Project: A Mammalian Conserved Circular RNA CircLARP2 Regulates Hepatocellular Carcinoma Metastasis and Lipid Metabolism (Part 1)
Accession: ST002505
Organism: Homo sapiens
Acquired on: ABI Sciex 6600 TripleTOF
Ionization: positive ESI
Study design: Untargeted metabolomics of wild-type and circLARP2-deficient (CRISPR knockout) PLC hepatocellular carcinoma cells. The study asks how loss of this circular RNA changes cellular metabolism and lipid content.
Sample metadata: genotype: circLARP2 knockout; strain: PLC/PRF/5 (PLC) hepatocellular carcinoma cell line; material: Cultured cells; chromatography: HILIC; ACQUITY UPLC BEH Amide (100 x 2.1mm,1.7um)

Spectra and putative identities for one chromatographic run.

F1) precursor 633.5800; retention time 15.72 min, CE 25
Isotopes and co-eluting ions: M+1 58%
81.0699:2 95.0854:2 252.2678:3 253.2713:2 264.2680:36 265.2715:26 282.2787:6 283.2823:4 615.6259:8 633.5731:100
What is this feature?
Unassigned.

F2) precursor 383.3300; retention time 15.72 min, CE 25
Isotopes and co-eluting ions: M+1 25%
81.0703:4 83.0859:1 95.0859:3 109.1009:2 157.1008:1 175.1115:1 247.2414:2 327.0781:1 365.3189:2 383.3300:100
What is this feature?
Ion formula C27H43O+; adduct and structure open.
Possible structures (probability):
3,5-cholestadien-7-one, CC(C)CCCC(C)C1CCC2C3C(=O)C=C4C=CCCC4(C)C3CCC12C as [M+H]+ 0.14
Cholest-4,6-Dien-3-One, CC(C)CCCC(C)C1CCC2C3C=CC4=CC(=O)CCC4(C)C3CCC12C as [M+H]+ 0.14
CC(C)CCCC(C)C1CCC2C3C(C=O)=C4C=CCCC4(C)C3CCC12C as [M+H]+ 0.04
7-Oxocholesterol, CC(C)CCCC(C)C1CCC2C3C(=O)C=C4CC(O)CCC4(C)C3CCC12C as [M+H-H2O]+ 0.04
not listed 0.64

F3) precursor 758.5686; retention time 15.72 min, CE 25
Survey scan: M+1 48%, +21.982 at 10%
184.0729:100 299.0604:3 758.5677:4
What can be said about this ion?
Lipid: PC 34:2 (C42H80NO8P, [M+H]+).

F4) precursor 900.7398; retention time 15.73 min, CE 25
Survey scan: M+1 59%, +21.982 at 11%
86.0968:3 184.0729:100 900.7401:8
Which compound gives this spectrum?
Likely formula C52H102NO8P ([M+H]+, ion C52H103NO8P+).

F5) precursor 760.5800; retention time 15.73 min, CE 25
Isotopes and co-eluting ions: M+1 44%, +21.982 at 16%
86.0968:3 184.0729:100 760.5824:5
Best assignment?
Likely formula C42H82NO8P ([M+H]+, ion C42H83NO8P+).

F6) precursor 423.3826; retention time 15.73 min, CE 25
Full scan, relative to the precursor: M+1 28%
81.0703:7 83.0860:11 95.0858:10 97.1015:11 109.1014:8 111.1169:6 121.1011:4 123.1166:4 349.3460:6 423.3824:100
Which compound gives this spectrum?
Peaks explained: 349.3460 C24H45O+, 109.1014 C8H13+, 97.1015 C7H13+, 95.0858 C7H11+, 83.0860 C6H11+, 81.0703 C6H9+. Ion formula C27H51O3+; adduct and structure open.

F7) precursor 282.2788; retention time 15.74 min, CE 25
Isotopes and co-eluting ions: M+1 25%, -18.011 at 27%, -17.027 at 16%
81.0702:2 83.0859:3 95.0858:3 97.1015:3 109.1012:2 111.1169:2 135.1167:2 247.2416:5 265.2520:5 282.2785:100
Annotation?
Ion formula C18H36NO+; adduct and structure open.

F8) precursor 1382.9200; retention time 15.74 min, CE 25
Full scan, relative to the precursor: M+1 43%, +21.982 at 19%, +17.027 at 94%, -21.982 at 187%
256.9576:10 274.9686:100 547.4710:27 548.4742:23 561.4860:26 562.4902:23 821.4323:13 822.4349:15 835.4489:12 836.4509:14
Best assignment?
Unassigned.

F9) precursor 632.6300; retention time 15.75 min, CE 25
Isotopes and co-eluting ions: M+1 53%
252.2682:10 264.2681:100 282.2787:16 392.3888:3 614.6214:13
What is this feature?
Fragments: 282.2787 C18H36NO+, 264.2681 C18H34N+, 252.2682 C17H34N+. Fragments are those of a ceramide. Mass fits Cer 18:1;O2/24:0, C42H83NO3, as [M+H-H2O]+.

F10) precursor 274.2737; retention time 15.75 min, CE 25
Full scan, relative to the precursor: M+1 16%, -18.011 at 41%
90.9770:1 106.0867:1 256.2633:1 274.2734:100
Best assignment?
Ion formula C16H36NO2+; adduct and structure open.
Possible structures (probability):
Palmitic acid, CCCCCCCCCCCCCCCC(=O)O as [M+NH4]+ 0.30
Lauryldiethanolamine, CCCCCCCCCCCCN(CCO)CCO as [M+H]+ 0.06
not listed 0.64

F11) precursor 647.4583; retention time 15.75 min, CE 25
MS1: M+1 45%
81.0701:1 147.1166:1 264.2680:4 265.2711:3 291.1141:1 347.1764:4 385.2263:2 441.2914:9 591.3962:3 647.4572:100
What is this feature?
Assigned ions: 591.3962 C38H56O3P+, 347.1764 C20H28O3P+, 291.1141 C16H20O3P+, 147.1166 C11H15+, 81.0701 C6H9+. Likely formula C42H63O3P ([M+H]+, ion C42H64O3P+).
Possible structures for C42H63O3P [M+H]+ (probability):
Irgafos 168, CC(C)(C)c1ccc(OP(Oc2ccc(C(C)(C)C)cc2C(C)(C)C)Oc2ccc(C(C)(C)C)cc2C(C)(C)C)c(C(C)(C)C)c1 0.20
tris(3,5-ditert-butylphenyl) phosphite, CC(C)(C)c1cc(OP(Oc2cc(C(C)(C)C)cc(C(C)(C)C)c2)Oc2cc(C(C)(C)C)cc(C(C)(C)C)c2)cc(C(C)(C)C)c1 0.03
not listed 0.77

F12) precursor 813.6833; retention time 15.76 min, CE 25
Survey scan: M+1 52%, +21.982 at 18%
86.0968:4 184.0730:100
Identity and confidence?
Fragments are those of a sphingomyelin. Mass fits SM 42:2;O2, C47H93N2O6P, as [M+H]+.

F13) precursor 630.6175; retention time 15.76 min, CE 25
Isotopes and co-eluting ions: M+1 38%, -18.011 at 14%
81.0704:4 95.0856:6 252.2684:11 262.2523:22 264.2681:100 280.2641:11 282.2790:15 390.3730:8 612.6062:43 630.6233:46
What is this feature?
Cer 18:1;O2/24:1, C42H81NO3, [M+H-H2O]+; ceramide by its class-specific fragments.

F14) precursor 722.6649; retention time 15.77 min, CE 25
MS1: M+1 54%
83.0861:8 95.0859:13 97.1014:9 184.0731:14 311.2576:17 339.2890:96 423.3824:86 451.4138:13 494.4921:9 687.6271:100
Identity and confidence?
Fragments are those of a diacylglycerol. Mass fits DG 18:1_24:1, C45H84O5, as [M+NH4]+.

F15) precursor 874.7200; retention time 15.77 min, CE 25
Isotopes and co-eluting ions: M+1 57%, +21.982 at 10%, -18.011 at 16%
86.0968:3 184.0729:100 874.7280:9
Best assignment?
Likely formula C50H100NO8P ([M+H]+, ion C50H101NO8P+).

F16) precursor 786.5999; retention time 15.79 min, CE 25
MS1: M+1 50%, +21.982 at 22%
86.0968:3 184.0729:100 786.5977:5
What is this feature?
Ion formula C44H85NO8P+; adduct and structure open.

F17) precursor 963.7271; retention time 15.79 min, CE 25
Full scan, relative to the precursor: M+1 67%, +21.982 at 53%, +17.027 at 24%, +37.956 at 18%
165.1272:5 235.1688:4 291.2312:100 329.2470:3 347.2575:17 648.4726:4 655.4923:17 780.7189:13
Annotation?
Unassigned.

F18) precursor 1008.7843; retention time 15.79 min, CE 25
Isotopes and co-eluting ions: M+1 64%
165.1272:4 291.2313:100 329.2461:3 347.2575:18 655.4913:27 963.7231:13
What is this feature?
Not annotated.

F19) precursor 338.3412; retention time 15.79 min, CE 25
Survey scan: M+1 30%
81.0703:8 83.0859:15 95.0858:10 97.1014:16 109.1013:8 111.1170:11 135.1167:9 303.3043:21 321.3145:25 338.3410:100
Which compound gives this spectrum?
Likely formula C22H43NO ([M+H]+, ion C22H44NO+).

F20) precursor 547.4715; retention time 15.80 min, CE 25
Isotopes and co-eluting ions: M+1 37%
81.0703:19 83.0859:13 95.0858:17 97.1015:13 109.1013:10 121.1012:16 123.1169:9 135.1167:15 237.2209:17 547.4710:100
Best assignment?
Main product ions: 237.2209 C16H29O+, 121.1012 C9H13+, 95.0858 C7H11+, 81.0703 C6H9+. Ion formula C35H63O4+; adduct and structure open.

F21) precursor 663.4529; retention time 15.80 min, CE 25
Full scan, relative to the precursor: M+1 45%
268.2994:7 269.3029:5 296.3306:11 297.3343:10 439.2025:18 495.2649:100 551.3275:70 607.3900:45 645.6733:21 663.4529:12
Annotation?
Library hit: Tris(2,4-di-tert-butylphenyl)phosphate; C42H63O4P; [M+H]+; CC(C)(C)c1ccc(OP(=O)(Oc2ccc(C(C)(C)C)cc2C(C)(C)C)Oc2ccc(C(C)(C)C)cc2C(C)(C)C)c(C(C)(C)C)c1. No standard was run, so an isomer is possible.

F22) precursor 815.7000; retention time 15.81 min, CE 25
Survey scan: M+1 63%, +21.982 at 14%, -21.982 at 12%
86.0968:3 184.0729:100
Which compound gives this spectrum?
Lipid SM 42:1;O2 (C47H95N2O6P, [M+H]+); chains and positions are not fixed.

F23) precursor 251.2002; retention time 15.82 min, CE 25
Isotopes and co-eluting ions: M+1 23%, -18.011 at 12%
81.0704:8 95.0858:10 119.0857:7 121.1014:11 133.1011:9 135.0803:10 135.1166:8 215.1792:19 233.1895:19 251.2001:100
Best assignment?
Ion formula C16H27O2+; adduct and structure open.

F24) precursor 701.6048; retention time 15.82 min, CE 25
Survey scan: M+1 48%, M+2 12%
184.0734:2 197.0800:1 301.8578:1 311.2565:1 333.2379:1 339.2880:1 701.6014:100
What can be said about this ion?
No annotation.

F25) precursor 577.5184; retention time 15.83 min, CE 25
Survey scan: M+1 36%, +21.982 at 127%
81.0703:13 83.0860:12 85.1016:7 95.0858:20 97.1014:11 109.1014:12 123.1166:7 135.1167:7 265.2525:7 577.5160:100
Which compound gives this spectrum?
Not annotated.

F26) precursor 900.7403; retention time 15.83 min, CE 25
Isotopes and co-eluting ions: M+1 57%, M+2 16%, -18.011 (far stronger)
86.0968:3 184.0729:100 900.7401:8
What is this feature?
Likely formula C52H102NO8P ([M+H]+, ion C52H103NO8P+).

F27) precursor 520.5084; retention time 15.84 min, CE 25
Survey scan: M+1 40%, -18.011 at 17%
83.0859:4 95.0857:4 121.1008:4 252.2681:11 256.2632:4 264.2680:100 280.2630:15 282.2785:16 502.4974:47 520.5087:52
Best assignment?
Cer 18:1;O2/16:0, C34H67NO3, [M+H-H2O]+; ceramide by its class-specific fragments.

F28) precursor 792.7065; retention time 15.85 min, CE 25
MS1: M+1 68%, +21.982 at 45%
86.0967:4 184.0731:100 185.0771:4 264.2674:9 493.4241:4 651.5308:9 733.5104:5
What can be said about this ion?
Unassigned.

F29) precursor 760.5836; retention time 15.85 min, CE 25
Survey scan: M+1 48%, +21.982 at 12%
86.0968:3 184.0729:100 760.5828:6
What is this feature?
Likely formula C42H82NO8P ([M+H]+, ion C42H83NO8P+).

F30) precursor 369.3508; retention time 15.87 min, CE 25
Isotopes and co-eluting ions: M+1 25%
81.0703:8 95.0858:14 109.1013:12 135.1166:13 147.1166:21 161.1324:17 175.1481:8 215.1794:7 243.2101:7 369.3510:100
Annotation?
Peaks explained: 175.1481 C13H19+, 161.1324 C12H17+, 147.1166 C11H15+, 135.1166 C10H15+, 109.1013 C8H13+, 95.0858 C7H11+. Ion formula C27H45+; adduct and structure open.

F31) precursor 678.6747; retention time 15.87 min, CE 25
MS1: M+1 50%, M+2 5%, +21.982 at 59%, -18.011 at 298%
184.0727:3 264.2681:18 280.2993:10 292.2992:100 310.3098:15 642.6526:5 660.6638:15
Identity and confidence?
Likely formula C44H87NO3 ([M+H]+, ion C44H88NO3+).

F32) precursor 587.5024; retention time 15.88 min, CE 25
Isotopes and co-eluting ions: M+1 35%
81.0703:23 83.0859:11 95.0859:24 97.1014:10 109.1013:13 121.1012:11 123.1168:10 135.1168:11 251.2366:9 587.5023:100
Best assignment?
Fragments: 135.1168 C10H15+, 121.1012 C9H13+, 109.1013 C8H13+, 95.0859 C7H11+, 83.0859 C6H11+, 81.0703 C6H9+. Ion formula C38H67O4+; adduct and structure open.

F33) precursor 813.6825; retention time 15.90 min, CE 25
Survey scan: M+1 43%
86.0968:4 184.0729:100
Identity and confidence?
SM 42:2;O2, C47H93N2O6P, [M+H]+; sphingomyelin by its class-specific fragments.

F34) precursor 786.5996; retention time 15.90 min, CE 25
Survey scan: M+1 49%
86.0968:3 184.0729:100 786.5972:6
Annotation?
Ion formula C44H85NO8P+; adduct and structure open.

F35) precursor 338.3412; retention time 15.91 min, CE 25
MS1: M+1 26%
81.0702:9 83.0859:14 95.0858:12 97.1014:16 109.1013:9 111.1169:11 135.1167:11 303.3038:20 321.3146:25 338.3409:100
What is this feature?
Likely formula C22H43NO ([M+H]+, ion C22H44NO+).

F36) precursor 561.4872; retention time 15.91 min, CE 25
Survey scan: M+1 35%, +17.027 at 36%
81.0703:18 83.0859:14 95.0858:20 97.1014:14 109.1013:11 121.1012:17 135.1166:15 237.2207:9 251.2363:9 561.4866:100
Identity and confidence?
Ion formula C36H65O4+; adduct and structure open.

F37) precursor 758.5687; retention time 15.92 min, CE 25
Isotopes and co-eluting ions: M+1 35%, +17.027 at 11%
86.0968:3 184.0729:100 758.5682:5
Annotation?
Level 3: PC 34:2 | C42H80NO8P | [M+H]+.

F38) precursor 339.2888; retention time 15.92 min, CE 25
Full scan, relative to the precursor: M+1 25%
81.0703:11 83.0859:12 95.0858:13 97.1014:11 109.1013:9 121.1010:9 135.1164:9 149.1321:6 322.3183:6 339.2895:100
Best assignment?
Ion formula C21H39O3+; adduct and structure open. May be an in-source fragment.
